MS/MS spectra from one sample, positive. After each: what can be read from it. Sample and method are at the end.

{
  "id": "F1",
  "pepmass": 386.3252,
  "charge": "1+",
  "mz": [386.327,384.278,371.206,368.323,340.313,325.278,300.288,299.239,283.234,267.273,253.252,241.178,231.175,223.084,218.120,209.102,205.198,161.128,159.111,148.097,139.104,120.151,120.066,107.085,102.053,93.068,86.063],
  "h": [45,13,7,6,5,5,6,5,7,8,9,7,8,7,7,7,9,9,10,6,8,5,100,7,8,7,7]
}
Composition C22H44NO4+; not identified further. RT 7.2 min.
Peaks: 107.085: C8H11+; 120.066: C4H10NO3+; 148.097: C6H14NO3+; 241.178: C14H25O3+ (loss of C8H19NO); 253.252: C17H33O+ (loss of C5H11NO3); 300.288: C18H38NO2+ (loss of C4H6O2); 386.327: precursor

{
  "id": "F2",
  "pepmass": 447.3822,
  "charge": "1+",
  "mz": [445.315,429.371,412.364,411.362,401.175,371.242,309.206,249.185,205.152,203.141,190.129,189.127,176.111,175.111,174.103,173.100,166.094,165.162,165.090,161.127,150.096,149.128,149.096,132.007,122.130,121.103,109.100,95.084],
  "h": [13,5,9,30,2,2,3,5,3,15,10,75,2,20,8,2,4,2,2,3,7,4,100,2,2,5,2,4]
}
Composition C29H51O3+; not identified further. Another ion of the same compound would help confirm this. RT 5.8 min.
Peaks: 149.096: C10H13O+; 175.111: C12H15O+; 189.127: C13H17O+; 249.185: C16H25O2+ (loss of C13H26O); 411.362: C29H47O+ (loss of 2 H2O); 429.371: C29H49O2+ (loss of H2O)

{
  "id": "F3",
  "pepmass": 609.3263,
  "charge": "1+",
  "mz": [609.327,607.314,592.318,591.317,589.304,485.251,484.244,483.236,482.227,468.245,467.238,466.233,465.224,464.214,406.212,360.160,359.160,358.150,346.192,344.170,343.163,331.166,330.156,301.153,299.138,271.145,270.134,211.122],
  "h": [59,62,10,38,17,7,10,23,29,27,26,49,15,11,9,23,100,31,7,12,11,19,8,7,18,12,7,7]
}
C33H45N4O7+; most likely C33H44N4O7 as [M+H]+. No structure assigned. Likely class: Tetrapyrroles and derivatives. RT 3.5 min.
Peaks: 211.122: C14H15N2+; 270.134: C13H20NO5+; 271.145: C16H19N2O2+; 299.138: C17H19N2O3+; 301.153: C17H21N2O3+; 331.166: C21H21N3O+•; 343.163: C16H25NO7+•; 344.170: C16H26NO7+; 346.192: C22H24N3O+; 358.150: C19H22N2O5+•; 359.160: C19H23N2O5+; 360.160: C23H22NO3+; 406.212: C24H28N3O3+; 465.224: C26H31N3O5+•; 466.233: C26H32N3O5+ (loss of C7H13NO2); 482.227: C26H32N3O6+ (loss of C7H13NO); 483.236: C28H35O7+ (loss of C5H10N4); 484.244: C26H34N3O6+ (loss of C7H11NO); 591.317: C33H43N4O6+ (loss of H2O); 609.327: precursor

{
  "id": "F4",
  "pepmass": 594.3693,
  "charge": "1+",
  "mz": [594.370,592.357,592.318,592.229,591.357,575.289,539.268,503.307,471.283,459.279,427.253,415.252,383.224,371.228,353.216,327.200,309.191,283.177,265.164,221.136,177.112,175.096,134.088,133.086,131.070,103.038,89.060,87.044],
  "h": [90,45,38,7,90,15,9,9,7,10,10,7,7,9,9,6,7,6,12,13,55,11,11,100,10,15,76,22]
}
C25H56NO14+; most likely C25H52O14 as [M+NH4]+. No structure assigned. Likely class: Organooxygen compounds. RT 2.9 min.
Peaks: 87.044: C4H7O2+; 89.060: C4H9O2+; 103.038: C4H7O3+; 131.070: C6H11O3+; 133.086: C6H13O3+; 175.096: C8H15O4+; 177.112: C8H17O4+; 265.164: C12H25O6+; 309.191: C14H29O7+; 327.200: C14H31O8+; 371.228: C16H35O9+; 415.252: C18H39O10+ (loss of C7H17NO4); 459.279: C20H43O11+ (loss of C5H13NO3); 594.370: precursor

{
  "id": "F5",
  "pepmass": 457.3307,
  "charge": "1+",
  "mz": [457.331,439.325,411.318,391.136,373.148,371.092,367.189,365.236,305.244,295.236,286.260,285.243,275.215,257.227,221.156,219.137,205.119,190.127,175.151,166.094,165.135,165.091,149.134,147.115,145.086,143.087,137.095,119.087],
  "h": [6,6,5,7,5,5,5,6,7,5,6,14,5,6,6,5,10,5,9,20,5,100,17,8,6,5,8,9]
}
Composition C29H45O4+; not identified further. RT 5.2 min.
Peaks: 137.095: C9H13O+; 145.086: C7H13O3+; 165.091: C10H13O2+; 257.227: C19H29+; 285.243: C17H33O3+ (loss of C12H12O); 457.331: precursor

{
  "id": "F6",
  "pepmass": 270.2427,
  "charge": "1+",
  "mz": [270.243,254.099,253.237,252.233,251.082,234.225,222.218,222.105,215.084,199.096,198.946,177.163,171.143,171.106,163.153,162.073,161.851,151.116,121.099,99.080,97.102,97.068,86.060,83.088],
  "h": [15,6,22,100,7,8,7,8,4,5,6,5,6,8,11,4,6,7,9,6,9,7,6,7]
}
Composition C16H32NO2+; not identified further. RT 4.9 min.
Peaks: 86.060: C4H8NO+ (loss of C12H24O); 97.102: C7H13+ (loss of C9H19NO2); 99.080: C6H11O+ (loss of C10H21NO); 177.163: C13H21+ (loss of C3H11NO2); 252.233: C16H30NO+ (loss of H2O); 270.243: precursor

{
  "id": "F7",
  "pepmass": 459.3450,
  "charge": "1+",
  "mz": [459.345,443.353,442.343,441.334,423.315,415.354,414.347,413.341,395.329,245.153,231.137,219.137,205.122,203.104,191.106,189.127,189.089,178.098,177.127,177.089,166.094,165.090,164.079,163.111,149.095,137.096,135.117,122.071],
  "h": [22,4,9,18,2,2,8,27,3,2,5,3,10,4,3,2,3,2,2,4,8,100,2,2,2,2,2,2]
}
Composition C29H47O4+; not identified further. Likely class: Prenol lipids. RT 7.7 min.
Peaks: 165.090: C10H13O2+; 205.122: C13H17O2+; 231.137: C15H19O2+; 413.341: C28H45O2+ (loss of CH2O2); 441.334: C29H45O3+ (loss of H2O); 459.345: precursor

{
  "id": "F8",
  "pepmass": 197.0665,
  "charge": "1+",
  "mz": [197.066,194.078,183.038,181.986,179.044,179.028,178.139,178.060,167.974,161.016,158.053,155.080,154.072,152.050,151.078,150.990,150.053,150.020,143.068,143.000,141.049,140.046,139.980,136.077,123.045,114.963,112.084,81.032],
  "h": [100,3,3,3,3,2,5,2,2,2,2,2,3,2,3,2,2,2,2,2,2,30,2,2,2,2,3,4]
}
C7H9N4O3+; most likely C7H8N4O3 as [M+H]+. No structure assigned. RT 1.4 min.
Peaks: 81.032: C3H3N3+•; 140.046: C5H6N3O2+ (loss of C2H3NO); 197.066: precursor
Chance of each structure for C7H8N4O3 [M+H]+: 1,7-dimethyluric acid, Cn1c(=O)[nH]c2[nH]c(=O)n(C)c2c1=O (0.10); other (0.90)

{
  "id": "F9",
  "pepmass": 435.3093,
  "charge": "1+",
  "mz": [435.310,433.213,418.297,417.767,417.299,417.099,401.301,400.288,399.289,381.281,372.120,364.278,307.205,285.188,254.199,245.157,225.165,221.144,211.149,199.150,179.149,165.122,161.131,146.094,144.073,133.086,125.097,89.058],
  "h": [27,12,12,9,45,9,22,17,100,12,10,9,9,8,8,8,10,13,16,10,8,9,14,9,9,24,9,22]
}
Composition C26H43O5+; not identified further. RT 3.9 min.
Peaks: 161.131: C12H17+; 399.289: C26H39O3+ (loss of 2 H2O); 417.299: C26H41O4+ (loss of H2O); 435.310: precursor

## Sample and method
Sample origin: Homo sapiens
MS platform: maXis impact HD
Study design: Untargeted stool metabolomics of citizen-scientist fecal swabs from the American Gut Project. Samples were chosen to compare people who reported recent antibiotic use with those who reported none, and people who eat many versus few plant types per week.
Extract: 90% ethanol-water
Method: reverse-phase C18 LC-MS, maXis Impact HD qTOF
Material: stool (fecal swab)
Data set: American Gut Phase 1 - Metabolomics
